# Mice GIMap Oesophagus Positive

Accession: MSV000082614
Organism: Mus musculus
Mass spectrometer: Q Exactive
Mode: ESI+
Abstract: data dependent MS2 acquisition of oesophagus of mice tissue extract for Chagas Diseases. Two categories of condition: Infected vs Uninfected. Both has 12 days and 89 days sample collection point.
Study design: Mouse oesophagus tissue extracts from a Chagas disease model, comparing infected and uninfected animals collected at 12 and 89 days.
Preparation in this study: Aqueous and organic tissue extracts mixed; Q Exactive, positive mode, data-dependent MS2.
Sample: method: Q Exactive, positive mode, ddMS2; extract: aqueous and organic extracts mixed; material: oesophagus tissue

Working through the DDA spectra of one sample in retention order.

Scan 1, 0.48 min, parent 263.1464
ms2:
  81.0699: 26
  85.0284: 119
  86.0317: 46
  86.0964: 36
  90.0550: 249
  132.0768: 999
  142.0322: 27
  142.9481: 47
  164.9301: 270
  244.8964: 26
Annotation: The ion is C8H19N6O4+. Class: Carboxylic acids and derivatives. Confidence 0.96.
Annotated peaks: 132.0768 C4H10N3O2+; 90.0550 C3H8NO2+; 85.0284 C4H5O2+

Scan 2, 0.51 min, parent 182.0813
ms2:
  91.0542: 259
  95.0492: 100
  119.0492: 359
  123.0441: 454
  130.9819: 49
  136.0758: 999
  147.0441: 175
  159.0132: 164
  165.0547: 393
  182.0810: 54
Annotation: The ion is C9H12NO3+. Class: Carboxylic acids and derivatives. Confidence 1.00.
Annotated peaks: 182.0810 C9H12NO3+ (precursor); 165.0547 C9H9O3+ (loss of NH3); 147.0441 C9H7O2+ (loss of H2O + NH3); 136.0758 C8H10NO+ (loss of CH2O2); 123.0441 C7H7O2+ (loss of C2H5NO); 119.0492 C8H7O+ (loss of CH5NO2); 95.0492 C6H7O+ (loss of C3H5NO2); 91.0542 C7H7+ (loss of C2H5NO3)

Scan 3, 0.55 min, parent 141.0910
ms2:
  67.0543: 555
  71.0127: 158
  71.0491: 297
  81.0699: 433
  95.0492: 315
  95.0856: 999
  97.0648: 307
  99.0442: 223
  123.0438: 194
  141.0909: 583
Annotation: C8H13O2+; most likely C8H12O2 as [M+H]+. No structure assigned. Confidence 0.83.
Annotated peaks: 141.0909 C8H13O2+ (precursor); 99.0442 C5H7O2+ (loss of C3H6); 97.0648 C6H9O+ (loss of C2H4O); 95.0856 C7H11+ (loss of CH2O2); 95.0492 C6H7O+ (loss of C2H6O); 81.0699 C6H9+ (loss of C2H4O2); 71.0491 C4H7O+ (loss of C4H6O); 71.0127 C3H3O2+ (loss of C5H10); 67.0543 C5H7+ (loss of C3H6O2)

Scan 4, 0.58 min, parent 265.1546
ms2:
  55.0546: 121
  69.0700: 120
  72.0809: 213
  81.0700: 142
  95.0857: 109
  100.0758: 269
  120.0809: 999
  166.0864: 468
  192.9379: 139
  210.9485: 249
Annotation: C14H21N2O3+; most likely C14H20N2O3 as [M+H]+. No structure assigned. Class: Carboxylic acids and derivatives. Confidence 0.92.
Chance of each structure for C14H20N2O3 [M+H]+: 2-(5-aminopentanoylamino)-3-phenylpropanoic acid, NCCCCC(=O)NC(Cc1ccccc1)C(=O)O (10%); Valylphenylalanine, CC(C)C(N)C(=O)NC(Cc1ccccc1)C(=O)O (5%); none of these (85%)
Annotated peaks: 166.0864 C9H12NO2+ (loss of C5H9NO); 120.0809 C8H10N+; 100.0758 C5H10NO+; 95.0857 C7H11+; 81.0700 C6H9+; 72.0809 C4H10N+; 69.0700 C5H9+; 55.0546 C4H7+

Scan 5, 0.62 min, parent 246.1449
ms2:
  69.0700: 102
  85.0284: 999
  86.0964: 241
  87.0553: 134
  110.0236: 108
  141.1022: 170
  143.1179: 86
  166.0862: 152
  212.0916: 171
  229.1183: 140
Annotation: C10H20N3O4+; most likely C10H19N3O4 as [M+H]+. No structure assigned. Class: Carboxylic acids and derivatives. Confidence 0.90.
Chance of each structure for C10H19N3O4 [M+H]+: Asparaginyl-Isoleucine, CCC(C)C(NC(=O)C(N)CC(N)=O)C(=O)O (18%); Asn-Leu, CC(C)CC(NC(=O)C(N)CC(N)=O)C(=O)O (4%); none of these (78%)
Annotated peaks: 229.1183 C10H17N2O4+ (loss of NH3); 166.0862 C9H12NO2+ (loss of CH8N2O2); 143.1179 C7H15N2O+; 141.1022 C7H13N2O+; 110.0236 C5H4NO2+; 87.0553 C3H7N2O+; 86.0964 C5H12N+; 85.0284 C4H5O2+; 69.0700 C5H9+

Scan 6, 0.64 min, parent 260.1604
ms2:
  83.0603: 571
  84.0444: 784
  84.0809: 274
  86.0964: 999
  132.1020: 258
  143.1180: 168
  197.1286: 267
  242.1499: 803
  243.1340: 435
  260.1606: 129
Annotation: C11H22N3O4+; most likely C11H21N3O4 as [M+H]+. No structure assigned. Class: Carboxylic acids and derivatives. Confidence 0.98.
Chance of each structure for C11H21N3O4 [M+H]+: Gln-Ile, CCC(C)C(NC(=O)C(N)CCC(N)=O)C(=O)O (13%); Gln-Leu, CC(C)CC(NC(=O)C(N)CCC(N)=O)C(=O)O (4%); none of these (83%)
Annotated peaks: 260.1606 C11H22N3O4+ (precursor); 243.1340 C11H19N2O4+ (loss of NH3); 242.1499 C11H20N3O3+ (loss of H2O); 197.1286 C10H17N2O2+ (loss of CH5NO2); 143.1180 C7H15N2O+; 132.1020 C6H14NO2+; 86.0964 C5H12N+; 84.0809 C5H10N+; 84.0444 C4H6NO+; 83.0603 C4H7N2+

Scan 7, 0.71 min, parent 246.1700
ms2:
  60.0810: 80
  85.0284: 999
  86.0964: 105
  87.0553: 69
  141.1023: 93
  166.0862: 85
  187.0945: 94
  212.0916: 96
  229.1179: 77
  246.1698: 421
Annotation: The ion is C12H24NO4+. Confidence 0.99.
Annotated peaks: 246.1698 C12H24NO4+ (precursor); 166.0862 C9H12NO2+ (loss of C3H12O2); 86.0964 C5H12N+; 85.0284 C4H5O2+; 60.0810 C3H10N+

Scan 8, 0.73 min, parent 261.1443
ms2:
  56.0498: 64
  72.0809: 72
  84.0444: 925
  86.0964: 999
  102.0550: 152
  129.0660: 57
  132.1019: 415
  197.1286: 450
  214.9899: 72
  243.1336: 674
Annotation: C11H21N2O5+; most likely C11H20N2O5 as [M+H]+. No structure assigned. Class: Carboxylic acids and derivatives. Confidence 0.97.
Chance of each structure for C11H20N2O5 [M+H]+: glutamylisoleucine, CCC(C)C(NC(=O)C(N)CCC(=O)O)C(=O)O (43%); Glu-Leu, CC(C)CC(NC(=O)C(N)CCC(=O)O)C(=O)O (3%); gamma-Glu-Ile, CCC(C)C(NC(=O)CCC(N)C(=O)O)C(=O)O (3%); none of these (51%)
Annotated peaks: 243.1336 C11H19N2O4+ (loss of H2O); 197.1286 C10H17N2O2+ (loss of CH2O2 + H2O); 132.1019 C6H14NO2+; 129.0660 C5H9N2O2+; 102.0550 C4H8NO2+; 86.0964 C5H12N+; 84.0444 C4H6NO+; 72.0809 C4H10N+; 56.0498 C3H6N+

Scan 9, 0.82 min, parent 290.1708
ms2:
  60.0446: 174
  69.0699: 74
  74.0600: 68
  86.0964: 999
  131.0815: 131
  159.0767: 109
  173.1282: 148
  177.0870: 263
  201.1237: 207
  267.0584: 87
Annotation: C12H24N3O5+; most likely C12H23N3O5 as [M+H]+. No structure assigned. Class: Polypeptides. Confidence 0.98.
Chance of each structure for C12H23N3O5 [M+H]+: Ile-Ser-Ala, CCC(C)C(N)C(=O)NC(CO)C(=O)NC(C)C(=O)O (46%); Leu-Ser-Ala, CC(C)CC(N)C(=O)NC(CO)C(=O)NC(C)C(=O)O (9%); none of these (45%)
Annotated peaks: 201.1237 C9H17N2O3+ (loss of C3H7NO2); 177.0870 C6H13N2O4+; 173.1282 C8H17N2O2+; 159.0767 C6H11N2O3+; 131.0815 C5H11N2O2+; 86.0964 C5H12N+; 74.0600 C3H8NO+; 69.0699 C5H9+; 60.0446 C2H6NO+

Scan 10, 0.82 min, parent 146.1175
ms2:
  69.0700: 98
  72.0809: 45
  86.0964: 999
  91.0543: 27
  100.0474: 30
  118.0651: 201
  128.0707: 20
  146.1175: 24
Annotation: The ion is C7H16NO2+. Class: Carboxylic acids and derivatives. Confidence 1.00.
Annotated peaks: 146.1175 C7H16NO2+ (precursor); 86.0964 C5H12N+ (loss of C2H4O2); 72.0809 C4H10N+ (loss of C3H6O2); 69.0700 C5H9+ (loss of C2H7NO2)

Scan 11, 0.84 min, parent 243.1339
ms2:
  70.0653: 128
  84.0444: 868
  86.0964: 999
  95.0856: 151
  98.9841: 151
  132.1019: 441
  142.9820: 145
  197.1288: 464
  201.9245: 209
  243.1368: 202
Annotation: The ion is C11H19N2O4+. Confidence 0.99.
Annotated peaks: 243.1368 C11H19N2O4+ (precursor); 197.1288 C10H17N2O2+ (loss of CH2O2); 132.1019 C6H14NO2+; 95.0856 C7H11+; 86.0964 C5H12N+; 84.0444 C4H6NO+; 70.0653 C4H8N+

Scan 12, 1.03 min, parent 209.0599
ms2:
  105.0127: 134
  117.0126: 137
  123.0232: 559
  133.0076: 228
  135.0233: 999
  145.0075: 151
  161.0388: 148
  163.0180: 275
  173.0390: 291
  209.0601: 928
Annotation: Precursor ion composition C14H9O2+; no structure assigned.

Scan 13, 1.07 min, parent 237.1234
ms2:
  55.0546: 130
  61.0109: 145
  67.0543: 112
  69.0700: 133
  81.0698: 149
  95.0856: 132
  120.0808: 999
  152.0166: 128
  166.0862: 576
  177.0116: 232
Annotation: C12H17N2O3+; most likely C12H16N2O3 as [M+H]+. No structure assigned. Class: Carboxylic acids and derivatives. Confidence 0.99.
Chance of each structure for C12H16N2O3 [M+H]+: Ala-phe, CC(N)C(=O)NC(Cc1ccccc1)C(=O)O (7%); 2-(ethylcarbamoylamino)-3-phenylpropanoic acid, CCNC(=O)NC(Cc1ccccc1)C(=O)O (5%); beta-Ala-Phe, NCCC(=O)NC(Cc1ccccc1)C(=O)O (3%); none of these (85%)
Annotated peaks: 166.0862 C9H12NO2+ (loss of C3H5NO); 120.0808 C8H10N+; 95.0856 C7H11+; 81.0698 C6H9+; 69.0700 C5H9+; 67.0543 C5H7+; 55.0546 C4H7+

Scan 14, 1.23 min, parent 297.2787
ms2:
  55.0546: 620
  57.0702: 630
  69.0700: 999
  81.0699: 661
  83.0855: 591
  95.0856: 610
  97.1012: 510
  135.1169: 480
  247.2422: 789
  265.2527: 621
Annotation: Ion C19H37O2+; neutral C19H36O2, RDBE 2; structure open.
Annotated peaks: 265.2527 C18H33O+ (loss of CH4O); 247.2422 C18H31+ (loss of CH6O2); 135.1169 C10H15+; 97.1012 C7H13+; 95.0856 C7H11+; 83.0855 C6H11+; 81.0699 C6H9+; 69.0700 C5H9+; 57.0702 C4H9+; 55.0546 C4H7+

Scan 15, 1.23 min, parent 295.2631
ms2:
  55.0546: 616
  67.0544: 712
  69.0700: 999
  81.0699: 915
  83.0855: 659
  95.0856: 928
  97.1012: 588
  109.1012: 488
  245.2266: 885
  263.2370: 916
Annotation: No annotation.

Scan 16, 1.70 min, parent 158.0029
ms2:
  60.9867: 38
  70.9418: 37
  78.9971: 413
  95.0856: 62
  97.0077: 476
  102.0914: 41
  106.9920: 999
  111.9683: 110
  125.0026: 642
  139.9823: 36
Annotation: Unknown.

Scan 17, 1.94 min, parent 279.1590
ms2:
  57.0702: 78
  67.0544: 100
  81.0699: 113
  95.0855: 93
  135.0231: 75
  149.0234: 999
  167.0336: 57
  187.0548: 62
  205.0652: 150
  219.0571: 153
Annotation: C16H23O4+; most likely C16H22O4 as [M+H]+. No structure assigned. Class: Benzene and substituted derivatives. Confidence 1.00.
Chance of each structure for C16H22O4 [M+H]+: MEHP, CCCCC(CC)COC(=O)c1ccccc1C(=O)O (30%); Octyl hydrogen phthalate, CCCCCCCCOC(=O)c1ccccc1C(=O)O (16%); Dibutyl phthalate, CCCCOC(=O)c1ccccc1C(=O)OCCCC (13%); 2-octan-2-yloxycarbonylbenzoic acid, CCCCCCC(C)OC(=O)c1ccccc1C(=O)O (4%); Diisobutyl phthalate, CC(C)COC(=O)c1ccccc1C(=O)OCC(C)C (4%); none of these (33%)
Annotated peaks: 167.0336 C8H7O4+; 149.0234 C8H5O3+; 95.0855 C7H11+; 81.0699 C6H9+; 67.0544 C5H7+; 57.0702 C4H9+

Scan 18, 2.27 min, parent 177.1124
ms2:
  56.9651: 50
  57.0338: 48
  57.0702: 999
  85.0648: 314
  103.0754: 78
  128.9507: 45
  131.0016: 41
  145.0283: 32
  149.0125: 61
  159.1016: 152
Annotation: C8H17O4+; most likely C8H16O4 as [M+H]+. No structure assigned. Class: Glycerolipids. Confidence 0.96.
Chance of each structure for C8H16O4 [M+H]+: pentanoic acid 2,3-dihydroxy-propyl ester, CCCCC(=O)OCC(O)CO (18%); 1,3-dihydroxypropan-2-yl 3-methylbutanoate, CC(C)CC(=O)OC(CO)CO (17%); 3-(3-methylbutyryl)-glycerol, CC(C)CC(=O)OCC(O)CO (5%); none of these (60%)
Annotated peaks: 159.1016 C8H15O3+ (loss of H2O); 103.0754 C5H11O2+ (loss of C3H6O2); 85.0648 C5H9O+ (loss of C3H8O3); 57.0702 C4H9+; 57.0338 C3H5O+

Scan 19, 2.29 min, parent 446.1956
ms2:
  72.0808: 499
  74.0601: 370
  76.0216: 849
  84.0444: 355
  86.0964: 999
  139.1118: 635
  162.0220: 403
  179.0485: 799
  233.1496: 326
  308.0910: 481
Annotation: [M+H]+ of C19H31N3O7S. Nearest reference: *NC(CCC(=O)NC(CS)C(=O)NCC(=O)O)C(=O)O with * = one 9:1 acyl chain; the fit is partial. Double-bond position and branching are not determined.
Annotated peaks: 308.0910 C10H18N3O6S+; 233.1496 C10H21N2O4+; 162.0220 C5H8NO3S+; 139.1118 C9H15O+; 86.0964 C5H12N+; 84.0444 C4H6NO+; 76.0216 C2H6NS+; 74.0601 C3H8NO+; 72.0808 C4H10N+

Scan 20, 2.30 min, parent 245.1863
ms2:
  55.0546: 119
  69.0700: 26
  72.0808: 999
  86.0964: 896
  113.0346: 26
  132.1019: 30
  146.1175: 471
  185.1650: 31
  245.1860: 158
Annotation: C12H25N2O3+; most likely C12H24N2O3 as [M+H]+. No structure assigned. Class: Carboxylic acids and derivatives. Confidence 1.00.
Annotated peaks: 245.1860 C12H25N2O3+ (precursor); 146.1175 C7H16NO2+ (loss of C5H9NO); 86.0964 C5H12N+; 72.0808 C4H10N+; 55.0546 C4H7+

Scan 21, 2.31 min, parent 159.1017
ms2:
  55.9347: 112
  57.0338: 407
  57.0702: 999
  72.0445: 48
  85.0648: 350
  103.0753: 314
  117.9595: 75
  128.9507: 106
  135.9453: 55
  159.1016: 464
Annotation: The ion is C8H15O3+. Confidence 0.99.
Chance of each structure: 3-oxopropyl 3-methylbutanoate, CC(C)CC(=O)OCCC=O as [M+H]+ (18%); 3-(3-methylbutyryl)-glycerol, CC(C)CC(=O)OCC(O)CO as [M+H-H2O]+ (7%); pentanoic acid 2,3-dihydroxy-propyl ester, CCCCC(=O)OCC(O)CO as [M+H-H2O]+ (5%); none of these (70%)
Annotated peaks: 159.1016 C8H15O3+ (precursor); 103.0753 C5H11O2+ (loss of C3H4O); 85.0648 C5H9O+ (loss of C3H6O2); 57.0702 C4H9+; 57.0338 C3H5O+

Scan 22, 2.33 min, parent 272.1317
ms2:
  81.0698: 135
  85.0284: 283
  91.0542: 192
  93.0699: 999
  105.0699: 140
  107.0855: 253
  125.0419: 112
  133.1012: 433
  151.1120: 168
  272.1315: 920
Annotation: Best ion formula, uncertain: C13H22NO3S+. Another ion of the same compound would help confirm this. Confidence 0.83.
Annotated peaks: 272.1315 C13H22NO3S+ (precursor); 151.1120 C10H15O+; 133.1012 C10H13+; 125.0419 C7H9S+; 107.0855 C8H11+; 105.0699 C8H9+; 93.0699 C7H9+; 91.0542 C7H7+; 85.0284 C4H5O2+; 81.0698 C6H9+

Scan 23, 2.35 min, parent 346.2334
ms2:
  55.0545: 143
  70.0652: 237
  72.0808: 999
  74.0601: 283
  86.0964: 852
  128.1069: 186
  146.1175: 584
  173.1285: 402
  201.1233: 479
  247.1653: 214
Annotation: C16H32N3O5+; most likely C16H31N3O5 as [M+H]+. No structure assigned. Class: Polypeptides. Confidence 0.98.
Annotated peaks: 247.1653 C11H23N2O4+ (loss of C5H9NO); 201.1233 C9H17N2O3+; 173.1285 C8H17N2O2+; 146.1175 C7H16NO2+; 128.1069 C7H14NO+; 86.0964 C5H12N+; 74.0601 C3H8NO+; 72.0808 C4H10N+; 70.0652 C4H8N+; 55.0545 C4H7+

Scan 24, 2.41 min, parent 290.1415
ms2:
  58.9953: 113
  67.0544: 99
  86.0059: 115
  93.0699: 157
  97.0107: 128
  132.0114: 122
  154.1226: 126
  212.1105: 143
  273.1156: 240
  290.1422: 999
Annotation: C13H24NO4S+; most likely C13H23NO4S as [M+H]+. No structure assigned. Class: Carboxylic acids and derivatives. Confidence 0.99.
Chance of each structure for C13H23NO4S [M+H]+: COC(=O)CCCCCCCC1NC(C(=O)O)CS1 (in silico) (19%); none of these (81%)
Annotated peaks: 290.1422 C13H24NO4S+ (precursor); 273.1156 C13H21O4S+ (loss of NH3); 212.1105 C11H18NOS+ (loss of C2H6O3); 154.1226 C9H16NO+; 132.0114 C4H6NO2S+; 97.0107 C5H5S+; 93.0699 C7H9+; 86.0059 C3H4NS+; 67.0544 C5H7+; 58.9953 C2H3S+

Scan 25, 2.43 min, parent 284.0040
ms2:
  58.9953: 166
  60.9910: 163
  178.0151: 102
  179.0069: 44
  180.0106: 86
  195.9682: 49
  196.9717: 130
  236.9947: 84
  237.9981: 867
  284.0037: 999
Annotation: Unknown.

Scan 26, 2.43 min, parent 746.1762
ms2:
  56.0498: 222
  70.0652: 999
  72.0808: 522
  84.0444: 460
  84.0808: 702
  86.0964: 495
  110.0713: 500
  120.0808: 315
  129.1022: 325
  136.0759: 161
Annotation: C22H40N3O23S+ fits the precursor and fragments; [M+H]+ of C22H39N3O23S. Structure not assigned.
Annotated peaks: 136.0759 C8H10NO+; 129.1022 C6H13N2O+; 120.0808 C8H10N+; 110.0713 C5H8N3+; 86.0964 C5H12N+; 84.0808 C5H10N+; 84.0444 C4H6NO+; 72.0808 C4H10N+; 70.0652 C4H8N+; 56.0498 C3H6N+

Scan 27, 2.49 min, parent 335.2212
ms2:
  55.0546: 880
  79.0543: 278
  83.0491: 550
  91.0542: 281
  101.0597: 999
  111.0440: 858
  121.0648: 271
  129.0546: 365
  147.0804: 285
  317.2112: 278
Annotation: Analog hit: a known compound | CCC=CCC(O)C=CC1C(O)CC2OC(=CCCCC(=O)O)CC21 | [M+H]+ | delta -15.9949 | -O. That gives C20H30O4 ([M+H]+). Suggests one oxygen fewer (a deoxy form). The link is tentative.
Annotated peaks: 317.2112 C20H29O3+ (loss of H2O); 147.0804 C10H11O+; 129.0546 C6H9O3+; 121.0648 C8H9O+; 111.0440 C6H7O2+; 101.0597 C5H9O2+; 91.0542 C7H7+; 83.0491 C5H7O+; 79.0543 C6H7+; 55.0546 C4H7+

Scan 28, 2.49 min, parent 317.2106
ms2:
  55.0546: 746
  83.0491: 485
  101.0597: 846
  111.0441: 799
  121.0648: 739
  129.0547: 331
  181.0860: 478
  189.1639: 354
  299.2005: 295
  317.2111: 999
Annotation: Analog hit: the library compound | CCC=CCC(O)C=CC1C(O)CC2OC(=CCCCC(=O)O)CC21 | [M+H]+ | delta -34.0055 | -H2O2. Formula C20H28O3, [M+H]+. The link is tentative. May be an in-source fragment of 27.
Annotated peaks: 317.2111 C20H29O3+ (precursor); 299.2005 C20H27O2+ (loss of H2O); 181.0860 C10H13O3+; 129.0547 C6H9O3+; 121.0648 C8H9O+; 111.0441 C6H7O2+; 101.0597 C5H9O2+; 83.0491 C5H7O+; 55.0546 C4H7+

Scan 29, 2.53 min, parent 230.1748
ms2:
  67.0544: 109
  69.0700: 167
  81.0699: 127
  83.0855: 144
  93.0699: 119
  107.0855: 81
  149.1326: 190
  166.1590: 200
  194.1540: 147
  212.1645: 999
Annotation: C12H24NO3+; most likely C12H23NO3 as [M+H]+. No structure assigned. Class: Fatty Acyls. Confidence 0.96.
Chance of each structure for C12H23NO3 [M+H]+: 12-amino-12-oxododecanoic acid, NC(=O)CCCCCCCCCCC(=O)O (in silico) (21%); none of these (79%)
Annotated peaks: 212.1645 C12H22NO2+ (loss of H2O); 194.1540 C12H20NO+ (loss of 2 H2O); 166.1590 C11H20N+ (loss of CH2O2 + H2O); 149.1326 C11H17+ (loss of CH7NO3); 107.0855 C8H11+; 93.0699 C7H9+; 83.0855 C6H11+; 81.0699 C6H9+; 69.0700 C5H9+; 67.0544 C5H7+

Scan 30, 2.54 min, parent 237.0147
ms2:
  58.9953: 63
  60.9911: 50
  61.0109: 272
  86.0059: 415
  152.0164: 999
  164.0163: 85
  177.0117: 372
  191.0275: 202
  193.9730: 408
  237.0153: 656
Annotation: C10H9N2OS2+; most likely C10H8N2OS2 as [M+H]+. No structure assigned. Class: Benzothiazoles. Confidence 1.00.
Chance of each structure for C10H8N2OS2 [M+H]+: 2-(4,5-dihydro-1,3-thiazol-2-yl)-1,3-benzothiazol-6-ol, Oc1ccc2nc(C3=NCCS3)sc2c1 (37%); 2-(4,5-dihydro-1,3-thiazol-2-yl)-1,3-benzothiazol-4-ol, Oc1cccc2sc(C3=NCCS3)nc12 (7%); none of these (56%)
Annotated peaks: 237.0153 C10H9N2OS2+ (precursor); 191.0275 C9H7N2OS+ (loss of CH2S); 177.0117 C8H5N2OS+ (loss of C2H4S); 164.0163 C8H6NOS+ (loss of C2H3NS); 152.0164 C7H6NOS+ (loss of C3H3NS); 86.0059 C3H4NS+; 61.0109 C2H5S+; 58.9953 C2H3S+
